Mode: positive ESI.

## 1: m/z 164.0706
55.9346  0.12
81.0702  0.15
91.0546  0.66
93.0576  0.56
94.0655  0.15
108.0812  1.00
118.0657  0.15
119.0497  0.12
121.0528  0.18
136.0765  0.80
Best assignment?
Ion formula C9H10NO2+; adduct and structure open. Elutes at 3.2 min.
Peaks:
- 121.0528 C7H7NO+•
- 119.0497 C8H7O+
- 118.0657 C8H8N+
- 108.0812 C7H10N+
- 94.0655 C6H8N+
- 93.0576 C6H7N+•
- 91.0546 C7H7+
- 81.0702 C6H9+

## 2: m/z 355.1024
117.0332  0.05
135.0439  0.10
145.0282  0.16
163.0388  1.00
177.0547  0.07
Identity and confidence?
[M+H]+ of Chlorogenic Acid (C16H18O9); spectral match. O=C(C=Cc1ccc(O)c(O)c1)OC1CC(O)(C(=O)O)CC(O)C1O The spectrum does not separate it from Cryptochlorogenic acid (O=C(C=Cc1ccc(O)c(O)c1)OC1C(O)CC(O)(C(=O)O)CC1O). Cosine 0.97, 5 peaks. Elutes at 3.3 min.
Peaks:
- 163.0388 C9H7O3+
- 145.0282 C9H5O2+
- 135.0439 C8H7O2+
- 117.0332 C8H5O+

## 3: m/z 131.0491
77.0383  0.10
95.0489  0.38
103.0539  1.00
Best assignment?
Ion formula C9H7O+; adduct and structure open. May be an in-source fragment. Elutes at 3.4 min.
Peaks:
- 103.0539 C8H7+
- 77.0383 C6H5+

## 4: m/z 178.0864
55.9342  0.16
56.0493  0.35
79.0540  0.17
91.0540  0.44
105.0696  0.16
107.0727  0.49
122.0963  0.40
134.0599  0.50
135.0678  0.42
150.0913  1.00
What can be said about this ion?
Ion formula C10H12NO2+; adduct and structure open. Elutes at 3.5 min.
Peaks:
- 150.0913 C9H12NO+
- 135.0678 C8H9NO+•
- 134.0599 C8H8NO+
- 122.0963 C8H12N+
- 107.0727 C7H9N+•
- 105.0696 C8H9+
- 91.0540 C7H7+
- 79.0540 C6H7+
- 56.0493 C3H6N+

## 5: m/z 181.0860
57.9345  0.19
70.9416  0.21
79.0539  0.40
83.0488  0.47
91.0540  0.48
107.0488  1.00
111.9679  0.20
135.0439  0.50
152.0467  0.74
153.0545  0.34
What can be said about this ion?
C10H13O3+; most likely C10H12O3 as [M+H]+. No structure assigned. Elutes at 3.7 min.
Peaks:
- 153.0545 C8H9O3+
- 152.0467 C8H8O3+•
- 135.0439 C8H7O2+
- 107.0488 C7H7O+
- 91.0540 C7H7+
- 83.0488 C5H7O+
- 79.0539 C6H7+

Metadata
Organism or sample type: Piper
Mass spectrometer: Orbitrap ID-X
Preparation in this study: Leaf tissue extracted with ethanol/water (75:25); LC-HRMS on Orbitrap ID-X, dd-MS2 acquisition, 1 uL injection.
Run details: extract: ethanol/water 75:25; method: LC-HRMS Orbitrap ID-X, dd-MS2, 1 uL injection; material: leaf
Dataset: Piper Plants LC-HRMS Screening
Keywords: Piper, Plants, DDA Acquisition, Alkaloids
